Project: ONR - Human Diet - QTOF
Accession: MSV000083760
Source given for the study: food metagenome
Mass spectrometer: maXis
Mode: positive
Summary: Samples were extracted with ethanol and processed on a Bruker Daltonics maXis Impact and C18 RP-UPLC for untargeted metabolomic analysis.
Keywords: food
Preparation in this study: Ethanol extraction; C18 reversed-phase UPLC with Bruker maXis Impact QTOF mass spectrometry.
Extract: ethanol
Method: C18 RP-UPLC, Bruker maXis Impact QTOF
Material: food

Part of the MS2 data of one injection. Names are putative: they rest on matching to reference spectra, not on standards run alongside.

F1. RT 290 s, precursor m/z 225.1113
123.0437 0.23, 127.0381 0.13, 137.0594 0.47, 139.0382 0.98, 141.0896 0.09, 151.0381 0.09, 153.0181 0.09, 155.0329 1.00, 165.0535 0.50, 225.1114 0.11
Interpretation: Ion formula C12H17O4+; adduct and structure open.
Peaks:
123.0437: C7H7O2+
127.0381: C6H7O3+ loss of C6H10O
137.0594: C8H9O2+ loss of C4H8O2
139.0382: C7H7O3+ loss of C5H10O
141.0896: C8H13O2+ loss of C4H4O2
151.0381: C8H7O3+ loss of C4H10O
153.0181: C7H5O4+ loss of C5H12
155.0329: C7H7O4+ loss of C5H10
165.0535: C9H9O3+ loss of C3H8O
225.1114: precursor

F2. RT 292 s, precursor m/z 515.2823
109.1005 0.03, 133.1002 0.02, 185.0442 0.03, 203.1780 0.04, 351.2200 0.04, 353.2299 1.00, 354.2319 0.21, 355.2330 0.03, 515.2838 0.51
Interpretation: Ion C24H44NaO10+, likely [M+Na]+ of C24H44O10; structure open.

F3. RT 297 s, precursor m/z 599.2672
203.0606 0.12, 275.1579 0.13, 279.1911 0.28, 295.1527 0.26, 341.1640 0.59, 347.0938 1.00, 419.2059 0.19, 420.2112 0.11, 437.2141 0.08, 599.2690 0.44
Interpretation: Ion C27H44NaO13+, likely [M+Na]+ of C27H44O13; structure open.
Peaks:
275.1579: C15H24NaO3+
279.1911: C15H28NaO3+
419.2059: C21H32NaO7+
599.2690: precursor

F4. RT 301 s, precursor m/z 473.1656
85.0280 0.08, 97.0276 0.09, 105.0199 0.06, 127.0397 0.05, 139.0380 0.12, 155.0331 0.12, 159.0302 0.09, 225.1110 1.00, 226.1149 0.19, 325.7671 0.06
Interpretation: Ion C21H29O12+, likely [M+H]+ of C21H28O12; structure open.
Peaks:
85.0280: C4H5O2+
97.0276: C5H5O2+
127.0397: C6H7O3+
139.0380: C7H7O3+
155.0331: C7H7O4+
225.1110: C12H17O4+

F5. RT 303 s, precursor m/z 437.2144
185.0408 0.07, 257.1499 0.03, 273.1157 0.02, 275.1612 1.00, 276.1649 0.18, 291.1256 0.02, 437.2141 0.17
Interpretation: Ion C21H34NaO8+, likely [M+Na]+ of C21H34O8; structure open.
Peaks:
185.0408: C6H10NaO5+
275.1612: C15H24NaO3+
437.2141: precursor

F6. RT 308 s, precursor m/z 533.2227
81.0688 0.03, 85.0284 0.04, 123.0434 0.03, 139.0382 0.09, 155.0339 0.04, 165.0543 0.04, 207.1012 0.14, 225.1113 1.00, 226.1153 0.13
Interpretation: Ion formula C24H37O13+; adduct and structure open.
Peaks:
139.0382: C7H7O3+
207.1012: C12H15O3+
225.1113: C12H17O4+

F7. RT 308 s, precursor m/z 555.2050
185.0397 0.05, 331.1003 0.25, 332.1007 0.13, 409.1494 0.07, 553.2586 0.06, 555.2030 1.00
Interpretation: Ion C24H36NaO13+, likely [M+Na]+ of C24H36O13; structure open. Another ion of the same compound would help confirm this.
Peaks:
185.0397: C6H10NaO5+
555.2030: precursor

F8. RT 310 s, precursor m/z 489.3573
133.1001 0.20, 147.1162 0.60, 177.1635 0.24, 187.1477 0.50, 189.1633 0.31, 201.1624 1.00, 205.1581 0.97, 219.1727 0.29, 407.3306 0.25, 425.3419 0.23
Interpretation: Formula C30H48O5, ion [M+H]+. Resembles euscaphic acid (CC1CCC2(C(=O)O)CCC3(C)C(=CCC4C5(C)CC(O)C(O)C(C)(C)C5CCC43C)C2C1(C)O) but not peak for peak; possibly an isomer. Could also be arjunic acid (CC1(C)CCC2(C(=O)O)CCC3(C)C(=CCC4C5(C)CC(O)C(O)C(C)(C)C5CCC43C)C2C1O).
Peaks:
133.1001: C10H13+
147.1162: C11H15+
177.1635: C13H21+
187.1477: C14H19+
189.1633: C14H21+
201.1624: C15H21+
205.1581: C14H21O+
219.1727: C15H23O+
407.3306: C29H43O+ loss of CH6O4
425.3419: C29H45O2+ loss of CH2O2 + H2O

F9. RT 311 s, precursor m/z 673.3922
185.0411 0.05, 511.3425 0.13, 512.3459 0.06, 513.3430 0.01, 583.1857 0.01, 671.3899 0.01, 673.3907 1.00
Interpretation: Ion C36H58NaO10+, likely [M+Na]+ of C36H58O10; structure open.
Peaks:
185.0411: C6H10NaO5+
513.3430: C28H49O8+
673.3907: precursor
Candidates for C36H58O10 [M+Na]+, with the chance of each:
Pedunculoside, CC1CCC2(C(=O)OC3OC(CO)C(O)C(O)C3O)CCC3(C)C(=CCC4C5(C)CCC(O)C(C)(CO)C5CCC43C)C2C1(C)O, p=0.07
CC1C(CO)CCC2(C(=O)OC3OC(CO)C(O)C(O)C3O)CCC3(C)C(=CCC4C5(C)CC(O)C(O)C(C)(C)C5CCC43C)C12, p=0.04
Rosamultin, CC1CCC2(C(=O)OC3OC(CO)C(O)C(O)C3O)CCC3(C)C(=CCC4C5(C)CC(O)C(O)C(C)(C)C5CCC43C)C2C1(C)O, p=0.03
other, p=0.86

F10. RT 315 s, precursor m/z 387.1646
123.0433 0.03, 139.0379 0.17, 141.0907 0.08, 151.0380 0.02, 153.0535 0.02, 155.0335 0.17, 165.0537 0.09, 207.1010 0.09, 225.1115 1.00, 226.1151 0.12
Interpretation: Ion C18H27O9+, likely [M+H]+ of C18H26O9; structure open.
Peaks:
139.0379: C7H7O3+
141.0907: C8H13O2+
155.0335: C7H7O4+
165.0537: C9H9O3+
207.1010: C12H15O3+
225.1115: C12H17O4+

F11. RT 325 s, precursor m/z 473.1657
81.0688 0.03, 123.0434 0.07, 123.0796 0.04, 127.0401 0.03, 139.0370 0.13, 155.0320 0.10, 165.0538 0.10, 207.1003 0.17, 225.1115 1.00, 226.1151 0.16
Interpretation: Ion formula C21H29O12+; adduct and structure open.
Peaks:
123.0434: C7H7O2+
139.0370: C7H7O3+
155.0320: C7H7O4+
165.0538: C9H9O3+
207.1003: C12H15O3+
225.1115: C12H17O4+

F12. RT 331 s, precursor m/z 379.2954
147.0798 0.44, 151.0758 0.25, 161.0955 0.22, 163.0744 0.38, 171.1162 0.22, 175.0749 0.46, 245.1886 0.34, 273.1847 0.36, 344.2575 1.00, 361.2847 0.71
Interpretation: Tentative composition C22H39N2O3+.
Peaks:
147.0798: C10H11O+
151.0758: C9H11O2+
161.0955: C11H13O+
163.0744: C10H11O2+
171.1162: C13H15+
175.0749: C11H11O2+
245.1886: C17H25O+
344.2575: C22H34NO2+ loss of H2O + NH3
361.2847: C22H37N2O2+ loss of H2O
